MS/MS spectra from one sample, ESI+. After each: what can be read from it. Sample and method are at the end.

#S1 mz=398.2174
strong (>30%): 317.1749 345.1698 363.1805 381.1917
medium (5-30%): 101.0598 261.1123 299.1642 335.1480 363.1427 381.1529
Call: Likely formula C20H28O7 ([M+NH4]+, ion C20H32NO7+). Retention time: 6.6 min.
Fragment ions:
  101.0598 C5H9O2+
  299.1642 C19H23O3+ loss of CH9NO4
  317.1749 C19H25O4+ loss of CH7NO3
  345.1698 C20H25O5+ loss of 2 H2O + NH3
  363.1805 C20H27O6+ loss of H2O + NH3
  381.1917 C20H29O7+ loss of NH3

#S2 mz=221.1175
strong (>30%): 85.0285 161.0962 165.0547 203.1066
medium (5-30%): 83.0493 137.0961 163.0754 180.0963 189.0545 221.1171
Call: Ion formula C13H17O3+; adduct and structure open. Retention time: 6.6 min.
Fragment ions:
  83.0493 C5H7O+
  85.0285 C4H5O2+
  137.0961 C9H13O+ loss of C4H4O2
  161.0962 C11H13O+ loss of C2H4O2
  163.0754 C10H11O2+ loss of C3H6O
  165.0547 C9H9O3+ loss of C4H8
  203.1066 C13H15O2+ loss of H2O
  221.1171 C13H17O3+ precursor

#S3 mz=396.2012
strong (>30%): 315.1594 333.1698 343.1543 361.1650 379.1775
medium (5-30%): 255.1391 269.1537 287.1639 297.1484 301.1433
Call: Likely formula C20H26O7 ([M+NH4]+, ion C20H30NO7+). Retention time: 6.4 min.
Fragment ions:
  255.1391 C17H19O2+
  269.1537 C18H21O2+
  287.1639 C18H23O3+
  297.1484 C19H21O3+ loss of CH9NO4
  301.1433 C18H21O4+ loss of C2H9NO3
  315.1594 C19H23O4+ loss of CH7NO3
  333.1698 C19H25O5+ loss of CH5NO2
  343.1543 C20H23O5+ loss of 2 H2O + NH3
  361.1650 C20H25O6+ loss of H2O + NH3

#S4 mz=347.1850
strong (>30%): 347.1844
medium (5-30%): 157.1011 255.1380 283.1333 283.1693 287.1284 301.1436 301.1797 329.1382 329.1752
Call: Ion formula C20H27O5+; adduct and structure open. Retention time: 6.5 min.
Fragment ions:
  157.1011 C12H13+
  255.1380 C17H19O2+ loss of C3H8O3
  283.1333 C18H19O3+ loss of C2H8O2
  283.1693 C19H23O2+ loss of CH2O2 + H2O
  287.1284 C17H19O4+ loss of C3H8O
  301.1436 C18H21O4+ loss of C2H6O
  301.1797 C19H25O3+ loss of CH2O2
  329.1752 C20H25O4+ loss of H2O
  347.1844 C20H27O5+ precursor

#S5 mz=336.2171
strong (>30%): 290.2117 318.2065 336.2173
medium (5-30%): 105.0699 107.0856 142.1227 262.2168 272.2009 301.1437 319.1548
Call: Ion formula C19H30NO4+; adduct and structure open. Retention time: 6.8 min.
Fragment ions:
  105.0699 C8H9+
  107.0856 C8H11+
  142.1227 C8H16NO+
  262.2168 C17H28NO+ loss of C2H2O3
  272.2009 C18H26NO+ loss of CH2O2 + H2O
  290.2117 C18H28NO2+ loss of CH2O2
  318.2065 C19H28NO3+ loss of H2O
  336.2173 C19H30NO4+ precursor

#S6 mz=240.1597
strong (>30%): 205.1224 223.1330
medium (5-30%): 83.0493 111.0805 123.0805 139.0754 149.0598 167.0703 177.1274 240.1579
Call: Ion formula C13H22NO3+; adduct and structure open. Retention time: 6.4 min.
Fragment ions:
  83.0493 C5H7O+
  111.0805 C7H11O+
  139.0754 C8H11O2+
  167.0703 C9H11O3+ loss of C4H11N
  177.1274 C12H17O+ loss of CH5NO2
  205.1224 C13H17O2+ loss of H2O + NH3
  223.1330 C13H19O3+ loss of NH3
  240.1579 C13H22NO3+ precursor

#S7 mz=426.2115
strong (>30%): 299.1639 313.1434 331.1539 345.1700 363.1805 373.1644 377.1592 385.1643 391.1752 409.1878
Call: Likely formula C21H28O8 ([M+NH4]+, ion C21H32NO8+). Retention time: 6.7 min.
Fragment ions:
  299.1639 C19H23O3+
  313.1434 C19H21O4+
  331.1539 C19H23O5+ loss of C2H9NO3
  345.1700 C20H25O5+ loss of CH7NO3
  363.1805 C20H27O6+ loss of CH5NO2
  373.1644 C21H25O6+ loss of 2 H2O + NH3
  377.1592 C20H25O7+ loss of CH7NO
  391.1752 C21H27O7+ loss of H2O + NH3

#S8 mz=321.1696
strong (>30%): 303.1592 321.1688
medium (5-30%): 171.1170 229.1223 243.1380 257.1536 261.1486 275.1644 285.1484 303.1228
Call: Ion formula C18H25O5+; adduct and structure open. Retention time: 6.7 min.
Fragment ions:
  171.1170 C13H15+
  229.1223 C15H17O2+ loss of C3H8O3
  243.1380 C16H19O2+ loss of C2H6O3
  257.1536 C17H21O2+ loss of CH2O2 + H2O
  261.1486 C16H21O3+ loss of C2H4O2
  275.1644 C17H23O3+ loss of CH2O2
  285.1484 C18H21O3+ loss of 2 H2O
  303.1592 C18H23O4+ loss of H2O
  321.1688 C18H25O5+ precursor

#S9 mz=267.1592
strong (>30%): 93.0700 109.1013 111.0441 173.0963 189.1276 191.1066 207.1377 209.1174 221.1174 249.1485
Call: Likely formula C15H22O4 ([M+H]+, ion C15H23O4+). Retention time: 6.7 min.
Fragment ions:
  93.0700 C7H9+
  109.1013 C8H13+
  111.0441 C6H7O2+
  173.0963 C12H13O+ loss of C3H10O3
  189.1276 C13H17O+ loss of C2H6O3
  191.1066 C12H15O2+ loss of C3H8O2
  207.1377 C13H19O2+ loss of C2H4O2
  209.1174 C12H17O3+ loss of C3H6O
  221.1174 C13H17O3+ loss of C2H6O
  249.1485 C15H21O3+ loss of H2O

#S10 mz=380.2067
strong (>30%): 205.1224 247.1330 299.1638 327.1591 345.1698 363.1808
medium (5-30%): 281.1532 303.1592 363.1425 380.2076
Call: Likely formula C20H26O6 ([M+NH4]+, ion C20H30NO6+). Retention time: 6.5 min.
Fragment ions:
  205.1224 C13H17O2+
  247.1330 C15H19O3+
  281.1532 C19H21O2+ loss of CH9NO4
  299.1638 C19H23O3+ loss of CH7NO3
  303.1592 C18H23O4+ loss of C2H7NO2
  327.1591 C20H23O4+ loss of 2 H2O + NH3
  345.1698 C20H25O5+ loss of H2O + NH3
  363.1808 C20H27O6+ loss of NH3
  380.2076 C20H30NO6+ precursor

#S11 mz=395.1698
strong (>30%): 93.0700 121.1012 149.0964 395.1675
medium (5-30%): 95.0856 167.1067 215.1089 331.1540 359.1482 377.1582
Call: No annotation. Retention time: 6.6 min.

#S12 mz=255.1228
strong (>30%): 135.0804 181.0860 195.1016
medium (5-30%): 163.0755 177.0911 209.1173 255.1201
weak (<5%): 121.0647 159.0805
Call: Likely formula C13H18O5 ([M+H]+, ion C13H19O5+). Retention time: 6.5 min.
Fragment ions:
  135.0804 C9H11O+
  163.0755 C10H11O2+ loss of C3H8O3
  177.0911 C11H13O2+ loss of C2H6O3
  181.0860 C10H13O3+ loss of C3H6O2
  195.1016 C11H15O3+ loss of C2H4O2
  209.1173 C12H17O3+ loss of CH2O2
  255.1201 C13H19O5+ precursor

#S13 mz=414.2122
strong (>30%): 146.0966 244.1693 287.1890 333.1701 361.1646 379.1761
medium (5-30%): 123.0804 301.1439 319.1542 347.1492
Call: Ion formula C20H32NO8+; adduct and structure open. Retention time: 6.8 min.
Fragment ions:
  244.1693 C16H22NO+
  287.1890 C18H25NO2+•
  301.1439 C18H21O4+
  319.1542 C18H23O5+ loss of C2H9NO3
  333.1701 C19H25O5+ loss of CH7NO3
  347.1492 C19H23O6+ loss of CH9NO2
  361.1646 C20H25O6+ loss of 2 H2O + NH3
  379.1761 C20H27O7+ loss of H2O + NH3

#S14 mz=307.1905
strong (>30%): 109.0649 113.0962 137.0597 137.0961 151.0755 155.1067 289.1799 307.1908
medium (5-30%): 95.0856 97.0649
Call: Ion formula C18H27O4+; adduct and structure open. Retention time: 6.7 min.
Fragment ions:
  95.0856 C7H11+
  97.0649 C6H9O+
  109.0649 C7H9O+
  113.0962 C7H13O+
  137.0597 C8H9O2+
  137.0961 C9H13O+
  151.0755 C9H11O2+
  155.1067 C9H15O2+
  289.1799 C18H25O3+ loss of H2O
  307.1908 C18H27O4+ precursor

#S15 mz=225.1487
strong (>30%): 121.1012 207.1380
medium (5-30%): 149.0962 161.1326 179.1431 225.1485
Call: Likely formula C13H20O3 ([M+H]+, ion C13H21O3+). Retention time: 6.6 min.
Fragment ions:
  121.1012 C9H13+
  149.0962 C10H13O+ loss of C3H8O2
  161.1326 C12H17+ loss of CH2O2 + H2O
  179.1431 C12H19O+ loss of CH2O2
  207.1380 C13H19O2+ loss of H2O
  225.1485 C13H21O3+ precursor

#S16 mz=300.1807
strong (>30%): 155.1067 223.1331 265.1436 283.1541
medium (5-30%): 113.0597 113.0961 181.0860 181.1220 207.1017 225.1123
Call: Likely formula C15H22O5 ([M+NH4]+, ion C15H26NO5+). Retention time: 6.6 min.
Fragment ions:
  113.0597 C6H9O2+
  113.0961 C7H13O+
  155.1067 C9H15O2+
  181.0860 C10H13O3+
  181.1220 C11H17O2+
  207.1017 C12H15O3+ loss of C3H11NO2
  223.1331 C13H19O3+ loss of C2H7NO2
  225.1123 C12H17O4+ loss of C3H9NO
  265.1436 C15H21O4+ loss of H2O + NH3
  283.1541 C15H23O5+ loss of NH3

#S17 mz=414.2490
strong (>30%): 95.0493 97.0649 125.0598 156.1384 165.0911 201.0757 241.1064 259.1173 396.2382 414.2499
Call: Ion formula C21H36NO7+; adduct and structure open. Retention time: 6.4 min.
Fragment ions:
  95.0493 C6H7O+
  97.0649 C6H9O+
  125.0598 C7H9O2+
  156.1384 C9H18NO+
  165.0911 C10H13O2+
  201.0757 C9H13O5+
  241.1064 C12H17O5+
  259.1173 C12H19O6+
  396.2382 C21H34NO6+ loss of H2O
  414.2499 C21H36NO7+ precursor

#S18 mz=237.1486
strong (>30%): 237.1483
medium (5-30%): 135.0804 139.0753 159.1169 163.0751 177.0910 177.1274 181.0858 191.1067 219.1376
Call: Likely formula C14H20O3 ([M+H]+, ion C14H21O3+). Retention time: 6.7 min.
Fragment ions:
  135.0804 C9H11O+
  139.0753 C8H11O2+ loss of C6H10O
  159.1169 C12H15+ loss of C2H6O3
  163.0751 C10H11O2+ loss of C4H10O
  177.0910 C11H13O2+ loss of C3H8O
  177.1274 C12H17O+ loss of C2H4O2
  181.0858 C10H13O3+ loss of C4H8
  191.1067 C12H15O2+ loss of C2H6O
  219.1376 C14H19O2+ loss of H2O
  237.1483 C14H21O3+ precursor

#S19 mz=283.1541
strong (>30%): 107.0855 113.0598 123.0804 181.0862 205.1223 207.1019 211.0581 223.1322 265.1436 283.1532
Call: Likely formula C15H22O5 ([M+H]+, ion C15H23O5+). Retention time: 6.9 min.
Fragment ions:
  107.0855 C8H11+
  113.0598 C6H9O2+
  181.0862 C10H13O3+
  205.1223 C13H17O2+ loss of C2H6O3
  207.1019 C12H15O3+ loss of C3H8O2
  223.1322 C13H19O3+ loss of C2H4O2
  265.1436 C15H21O4+ loss of H2O
  283.1532 C15H23O5+ precursor

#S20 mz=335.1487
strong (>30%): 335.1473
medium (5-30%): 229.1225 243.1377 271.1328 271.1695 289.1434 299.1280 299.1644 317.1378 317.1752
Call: Ion formula C18H23O6+; adduct and structure open. Retention time: 6.5 min.
Fragment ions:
  229.1225 C15H17O2+
  243.1377 C16H19O2+ loss of C2H4O4
  271.1328 C17H19O3+ loss of CH2O2 + H2O
  289.1434 C17H21O4+ loss of CH2O2
  299.1280 C18H19O4+ loss of 2 H2O
  317.1378 C18H21O5+ loss of H2O
  335.1473 C18H23O6+ precursor

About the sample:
Source given for the study: environmental samples
Instrument: Q Exactive
Sample: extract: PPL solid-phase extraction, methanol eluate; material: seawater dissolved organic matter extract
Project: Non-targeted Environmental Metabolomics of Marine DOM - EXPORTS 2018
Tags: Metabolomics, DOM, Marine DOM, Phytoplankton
